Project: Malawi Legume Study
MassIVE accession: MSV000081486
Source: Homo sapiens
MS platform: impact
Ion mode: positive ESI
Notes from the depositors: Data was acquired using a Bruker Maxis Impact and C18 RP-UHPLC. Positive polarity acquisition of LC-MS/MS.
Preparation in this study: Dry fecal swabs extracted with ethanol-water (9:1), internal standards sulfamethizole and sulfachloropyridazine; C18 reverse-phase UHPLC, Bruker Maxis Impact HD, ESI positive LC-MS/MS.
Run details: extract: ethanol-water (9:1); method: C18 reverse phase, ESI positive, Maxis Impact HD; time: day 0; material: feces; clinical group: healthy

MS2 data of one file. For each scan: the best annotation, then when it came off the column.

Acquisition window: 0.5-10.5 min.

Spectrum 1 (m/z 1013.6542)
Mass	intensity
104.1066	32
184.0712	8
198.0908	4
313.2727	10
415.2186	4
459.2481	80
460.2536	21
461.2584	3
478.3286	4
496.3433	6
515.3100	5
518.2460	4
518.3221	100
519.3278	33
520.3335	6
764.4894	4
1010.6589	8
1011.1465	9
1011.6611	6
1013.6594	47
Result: Ion formula C48H100N2NaO14P2+; adduct and structure open. (p = 0.99). tR 6.1 min.
Annotated peaks: 104.1066: C5H14NO+; 1013.6594: precursor

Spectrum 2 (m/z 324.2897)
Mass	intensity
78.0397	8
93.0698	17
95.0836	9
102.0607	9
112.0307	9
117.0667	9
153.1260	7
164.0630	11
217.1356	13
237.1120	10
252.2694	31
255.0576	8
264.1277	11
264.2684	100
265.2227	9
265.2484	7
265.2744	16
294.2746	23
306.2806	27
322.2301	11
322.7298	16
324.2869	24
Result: Ion formula C20H38NO2+; adduct and structure open. (p = 1.00). tR 6.3 min.
Annotated peaks: 93.0698: C7H9+; 252.2694: C17H34N+ loss of C3H4O2; 264.2684: C18H34N+ loss of C2H4O2; 324.2869: precursor

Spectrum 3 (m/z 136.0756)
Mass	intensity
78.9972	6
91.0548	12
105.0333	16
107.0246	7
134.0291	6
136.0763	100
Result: Ion formula C8H10NO+; adduct and structure open. (p = 1.00). tR 1.7 min.
Annotated peaks: 91.0548: C7H7+ loss of CH3NO; 105.0333: C7H5O+ loss of CH5N; 136.0763: precursor

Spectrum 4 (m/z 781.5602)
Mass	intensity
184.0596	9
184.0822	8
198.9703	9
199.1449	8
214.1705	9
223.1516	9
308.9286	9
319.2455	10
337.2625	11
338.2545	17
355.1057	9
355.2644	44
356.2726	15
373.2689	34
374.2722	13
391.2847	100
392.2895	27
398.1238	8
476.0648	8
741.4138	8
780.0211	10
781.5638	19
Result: Ion formula C48H77O8+; adduct and structure open. (p = 0.92). tR 4.9 min.
Annotated peaks: 355.2644: C24H35O2+; 391.2847: C24H39O4+; 781.5638: precursor

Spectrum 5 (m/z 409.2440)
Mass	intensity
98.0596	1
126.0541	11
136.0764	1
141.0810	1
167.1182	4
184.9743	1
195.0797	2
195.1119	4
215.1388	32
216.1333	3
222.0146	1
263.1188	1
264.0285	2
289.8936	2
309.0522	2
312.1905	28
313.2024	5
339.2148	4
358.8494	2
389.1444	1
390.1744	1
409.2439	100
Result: Ion C20H33N4O5+, likely [M+H]+ of C20H32N4O5; structure open. (p = 0.93). tR 1.7 min.
Chance of each structure for C20H32N4O5 [M+H]+: CC(C)C(NC(=O)C1CCCN1C(=O)C1CCCN1C(=O)C1CCCN1)C(=O)O (in silico) (23%); something else (77%)
Annotated peaks: 126.0541: C6H8NO2+; 136.0764: C8H10NO+; 167.1182: C9H15N2O+; 195.0797: C14H11O+; 195.1119: C10H15N2O2+; 215.1388: C10H19N2O3+; 216.1333: C9H18N3O3+; 263.1188: C17H15N2O+; 312.1905: C15H26N3O4+ loss of C5H7NO; 313.2024: C18H25N4O+ loss of C2H8O4; 409.2439: precursor

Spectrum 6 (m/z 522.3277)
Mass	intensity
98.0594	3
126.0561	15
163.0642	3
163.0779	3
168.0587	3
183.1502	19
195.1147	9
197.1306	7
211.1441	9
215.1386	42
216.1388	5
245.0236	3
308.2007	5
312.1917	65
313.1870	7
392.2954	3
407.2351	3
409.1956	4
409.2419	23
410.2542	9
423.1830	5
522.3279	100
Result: Ion C26H44N5O6+, likely [M+H]+ of C26H43N5O6; structure open. (p = 0.94). tR 2.5 min.
Chance of each structure for C26H43N5O6 [M+H]+: CCC(C)C(N)C(=O)N1CCCC1C(=O)N1CCCC1C(=O)N1CCCC1C(=O)NC(C(=O)O)C(C)C (in silico) (8%); CC(C)CC(N)C(=O)N1CCCC1C(=O)N1CCCC1C(=O)N1CCCC1C(=O)NC(C(=O)O)C(C)C (in silico) (8%); something else (84%)
Annotated peaks: 98.0594: C5H8NO+; 211.1441: C11H19N2O2+; 215.1386: C10H19N2O3+; 216.1388: C14H18NO+; 312.1917: C15H26N3O4+; 313.1870: C14H25N4O4+; 522.3279: precursor

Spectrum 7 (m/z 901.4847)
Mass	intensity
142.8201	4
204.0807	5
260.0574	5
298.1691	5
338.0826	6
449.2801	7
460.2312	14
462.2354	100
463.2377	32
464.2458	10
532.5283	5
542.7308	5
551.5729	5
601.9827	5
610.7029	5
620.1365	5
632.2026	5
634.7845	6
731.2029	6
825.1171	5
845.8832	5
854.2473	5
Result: Ion C50H66N6NaO8+, likely [2M+Na]+ of C25H33N3O4; structure open. Likely class: Cinnamic acids and derivatives. Another ion of the same compound would help confirm this. (p = 0.93). tR 2.7 min.
Annotated peaks: 204.0807: C15H10N+

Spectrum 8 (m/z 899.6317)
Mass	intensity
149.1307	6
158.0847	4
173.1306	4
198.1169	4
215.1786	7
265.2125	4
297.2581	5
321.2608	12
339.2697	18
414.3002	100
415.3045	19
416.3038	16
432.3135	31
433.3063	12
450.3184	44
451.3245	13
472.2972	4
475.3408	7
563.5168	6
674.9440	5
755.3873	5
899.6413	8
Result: Ion formula C52H87N2O10+; adduct and structure open. (p = 1.00). tR 4.7 min.
Chance of each structure for C26H43NO5 [2M+H]+: Glycoursodeoxycholic acid, CC(CCC(=O)NCC(=O)O)C1CCC2C3C(O)CC4CC(O)CCC4(C)C3CCC12C (30%); glycodeoxycholic acid, CC(CCC(=O)NCC(=O)O)C1CCC2C3CCC4CC(O)CCC4(C)C3CC(O)C12C (6%); Glycohyodeoxycholic acid, CC(CCC(=O)NCC(=O)O)C1CCC2C3CC(O)C4CC(O)CCC4(C)C3CCC12C (5%); something else (59%)
Annotated peaks: 215.1786: C16H23+; 265.2125: C12H29N2O4+; 297.2581: C22H33+; 414.3002: C26H40NO3+; 432.3135: C29H40N2O+•; 433.3063: C25H41N2O4+; 475.3408: C29H47O5+; 563.5168: C40H67O+; 899.6413: precursor

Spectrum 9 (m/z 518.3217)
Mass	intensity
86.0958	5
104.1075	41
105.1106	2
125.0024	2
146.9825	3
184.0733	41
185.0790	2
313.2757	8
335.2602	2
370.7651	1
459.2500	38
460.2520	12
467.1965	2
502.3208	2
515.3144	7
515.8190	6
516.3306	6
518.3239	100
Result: Ion formula C24H50NNaO7P+; adduct and structure open. (p = 1.00). tR 6.1 min.
Annotated peaks: 86.0958: C5H12N+; 104.1075: C5H14NO+; 146.9825: C2H5NaO4P+; 313.2757: C22H35N+•; 518.3239: precursor
